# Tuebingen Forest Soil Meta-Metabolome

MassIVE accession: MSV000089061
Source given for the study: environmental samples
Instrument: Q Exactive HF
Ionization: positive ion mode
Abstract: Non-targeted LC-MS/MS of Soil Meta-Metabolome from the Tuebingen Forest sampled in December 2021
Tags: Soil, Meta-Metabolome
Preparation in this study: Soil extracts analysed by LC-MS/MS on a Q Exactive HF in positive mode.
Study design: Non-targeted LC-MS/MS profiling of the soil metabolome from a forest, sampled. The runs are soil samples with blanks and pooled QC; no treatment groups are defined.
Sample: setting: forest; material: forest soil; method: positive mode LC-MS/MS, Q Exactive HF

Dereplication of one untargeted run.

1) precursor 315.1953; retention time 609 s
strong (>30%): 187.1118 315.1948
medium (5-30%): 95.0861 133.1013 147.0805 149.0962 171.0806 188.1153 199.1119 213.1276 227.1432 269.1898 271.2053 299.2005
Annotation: Neutral losses: CH2O2 (formic acid (or H2O + CO)) to 269.1898. [M+H]+ of C20H26O3. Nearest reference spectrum 1,4a-dimethyl-9-oxo-7-propan-2-yl-3,4,10,10a-tetrahydro-2H-phenanthrene-1-carboxylic acid, CC(C)c1ccc2c(c1)C(=O)CC1C(C)(C(=O)O)CCCC21C; the fit is partial, so an isomer is as likely.

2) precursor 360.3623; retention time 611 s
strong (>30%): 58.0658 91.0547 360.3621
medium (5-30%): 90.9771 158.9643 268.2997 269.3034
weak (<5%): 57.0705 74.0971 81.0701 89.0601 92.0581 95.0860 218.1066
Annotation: Peaks explained: 91.0547 C7H7+, 58.0658 C3H8N+. Cetalkonium, CCCCCCCCCCCCCCCC[N+](C)(C)Cc1ccccc1 or a close isomer (C25H46N, [M]+). Class: Benzene and substituted derivatives. Estimated probability 0.92.
Possible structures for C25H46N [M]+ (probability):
- Cetalkonium, CCCCCCCCCCCCCCCC[N+](C)(C)Cc1ccccc1 92%
- none of these 8%

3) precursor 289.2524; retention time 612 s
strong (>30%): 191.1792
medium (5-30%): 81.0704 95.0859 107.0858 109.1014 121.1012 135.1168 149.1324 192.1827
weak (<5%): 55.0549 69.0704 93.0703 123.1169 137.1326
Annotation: Fragment formulas: 191.1792 C14H23+, 149.1324 C11H17+, 109.1014 C8H13+, 95.0859 C7H11+. Ion formula C20H33O+; adduct and structure open. Estimated probability 1.00.

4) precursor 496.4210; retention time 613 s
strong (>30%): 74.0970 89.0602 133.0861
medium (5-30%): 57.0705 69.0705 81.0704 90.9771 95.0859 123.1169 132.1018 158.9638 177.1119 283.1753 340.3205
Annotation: Peaks explained: 81.0704 C6H9+, 57.0705 C4H9+. Ion formula C26H58NO7+; adduct and structure open. Estimated probability 0.96.

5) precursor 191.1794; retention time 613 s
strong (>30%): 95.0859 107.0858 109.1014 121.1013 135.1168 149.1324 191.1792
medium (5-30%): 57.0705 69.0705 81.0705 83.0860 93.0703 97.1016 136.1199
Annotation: Fragment formulas: 149.1324 C11H17+, 109.1014 C8H13+, 107.0858 C8H11+, 95.0859 C7H11+. Ion formula C14H23+; adduct and structure open. Estimated probability 1.00.

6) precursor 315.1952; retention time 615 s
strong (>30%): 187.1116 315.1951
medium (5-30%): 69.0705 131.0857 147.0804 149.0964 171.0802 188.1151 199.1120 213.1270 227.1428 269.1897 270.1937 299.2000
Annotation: Fragments: 269.1897 C19H25O+, 227.1428 C16H19O+, 213.1270 C15H17O+, 199.1120 C14H15O+, 187.1116 C13H15O+, 147.0804 C10H11O+. Formula C20H26O3, ion [M+H]+. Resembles 1,4a-dimethyl-9-oxo-7-propan-2-yl-3,4,10,10a-tetrahydro-2H-phenanthrene-1-carboxylic acid (CC(C)c1ccc2c(c1)C(=O)CC1C(C)(C(=O)O)CCCC21C) but not peak for peak; possibly an isomer.

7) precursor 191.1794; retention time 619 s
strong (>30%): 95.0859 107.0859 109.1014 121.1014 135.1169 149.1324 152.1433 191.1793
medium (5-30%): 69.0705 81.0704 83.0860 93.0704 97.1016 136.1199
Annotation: Peaks explained: 109.1014 C8H13+, 107.0859 C8H11+, 95.0859 C7H11+. Ion formula C14H23+; adduct and structure open. Estimated probability 1.00.

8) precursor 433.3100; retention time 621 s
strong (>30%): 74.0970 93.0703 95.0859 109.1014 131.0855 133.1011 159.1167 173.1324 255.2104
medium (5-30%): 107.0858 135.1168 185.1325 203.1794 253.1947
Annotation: Assigned ions: 255.2104 C19H27+, 173.1324 C13H17+, 109.1014 C8H13+. Ion formula C30H41O2+; adduct and structure open. Estimated probability 1.00.

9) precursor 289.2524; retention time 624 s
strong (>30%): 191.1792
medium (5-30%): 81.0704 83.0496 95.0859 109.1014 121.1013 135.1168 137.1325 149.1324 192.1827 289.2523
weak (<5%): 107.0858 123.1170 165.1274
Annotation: Fragments: 191.1792 C14H23+, 109.1014 C8H13+, 95.0859 C7H11+. Ion formula C20H33O+; adduct and structure open. Estimated probability 1.00.

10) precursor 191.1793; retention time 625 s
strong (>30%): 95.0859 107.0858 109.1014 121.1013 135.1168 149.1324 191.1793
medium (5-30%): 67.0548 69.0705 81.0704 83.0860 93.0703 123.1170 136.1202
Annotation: Peaks explained: 109.1014 C8H13+, 95.0859 C7H11+. Ion formula C14H23+; adduct and structure open. Estimated probability 1.00.

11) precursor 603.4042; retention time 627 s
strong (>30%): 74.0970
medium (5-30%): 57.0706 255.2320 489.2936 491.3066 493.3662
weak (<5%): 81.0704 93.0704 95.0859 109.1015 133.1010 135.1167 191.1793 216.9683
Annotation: Unassigned.

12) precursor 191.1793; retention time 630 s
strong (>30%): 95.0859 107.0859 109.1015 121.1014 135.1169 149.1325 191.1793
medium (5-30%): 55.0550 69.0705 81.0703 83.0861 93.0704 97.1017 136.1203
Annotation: Main product ions: 109.1015 C8H13+, 95.0859 C7H11+. Ion formula C14H23+; adduct and structure open. Estimated probability 1.00.

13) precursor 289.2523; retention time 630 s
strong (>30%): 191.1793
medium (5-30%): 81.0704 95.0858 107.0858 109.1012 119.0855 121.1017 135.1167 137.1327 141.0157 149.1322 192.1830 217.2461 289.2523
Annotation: Fragments: 191.1793 C14H23+, 95.0858 C7H11+. Ion formula C20H33O+; adduct and structure open. Estimated probability 1.00.

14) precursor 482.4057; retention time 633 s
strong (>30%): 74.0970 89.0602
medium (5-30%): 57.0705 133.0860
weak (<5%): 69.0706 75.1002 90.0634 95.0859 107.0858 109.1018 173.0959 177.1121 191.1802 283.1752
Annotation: Peaks explained: 283.1752 C12H27O7+, 57.0705 C4H9+. Ion formula C25H56NO7+; adduct and structure open. Estimated probability 0.95.

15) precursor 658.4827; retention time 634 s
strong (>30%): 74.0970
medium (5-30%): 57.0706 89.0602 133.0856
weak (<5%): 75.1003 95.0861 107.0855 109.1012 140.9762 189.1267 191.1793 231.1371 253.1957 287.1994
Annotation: Not annotated.

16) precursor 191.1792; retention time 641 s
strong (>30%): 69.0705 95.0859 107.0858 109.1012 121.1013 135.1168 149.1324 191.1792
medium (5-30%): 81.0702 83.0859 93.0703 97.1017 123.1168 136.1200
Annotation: Main product ions: 149.1324 C11H17+, 109.1012 C8H13+, 107.0858 C8H11+, 95.0859 C7H11+, 93.0703 C7H9+, 69.0705 C5H9+. Ion formula C14H23+; adduct and structure open. Possibly formed in the source. Estimated probability 1.00.

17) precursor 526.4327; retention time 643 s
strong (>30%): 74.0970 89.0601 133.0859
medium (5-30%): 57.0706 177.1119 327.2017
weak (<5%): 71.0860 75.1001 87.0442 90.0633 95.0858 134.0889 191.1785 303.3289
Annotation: Ion formula C27H60NO8+; adduct and structure open. Estimated probability 0.91.

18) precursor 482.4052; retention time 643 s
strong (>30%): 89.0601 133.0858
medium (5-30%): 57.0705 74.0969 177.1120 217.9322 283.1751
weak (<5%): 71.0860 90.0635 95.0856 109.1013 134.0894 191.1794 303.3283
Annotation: Fragments: 283.1751 C12H27O7+, 191.1794 C14H23+, 57.0705 C4H9+. Ion formula C25H56NO7+; adduct and structure open. Estimated probability 0.95.

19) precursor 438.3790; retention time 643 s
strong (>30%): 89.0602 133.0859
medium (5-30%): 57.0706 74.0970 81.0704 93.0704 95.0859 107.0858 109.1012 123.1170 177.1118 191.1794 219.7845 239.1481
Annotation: Fragment formulas: 191.1794 C14H23+, 109.1012 C8H13+, 107.0858 C8H11+, 95.0859 C7H11+, 93.0704 C7H9+, 57.0706 C4H9+. Ion formula C23H52NO6+; adduct and structure open. Estimated probability 0.97.

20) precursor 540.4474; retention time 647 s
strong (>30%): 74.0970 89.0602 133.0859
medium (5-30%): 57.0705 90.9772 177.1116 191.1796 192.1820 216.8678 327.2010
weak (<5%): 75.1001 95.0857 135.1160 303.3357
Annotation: Assigned ions: 327.2010 C14H31O8+, 191.1796 C14H23+, 95.0857 C7H11+, 57.0705 C4H9+. Ion formula C28H62NO8+; adduct and structure open. Estimated probability 0.94.
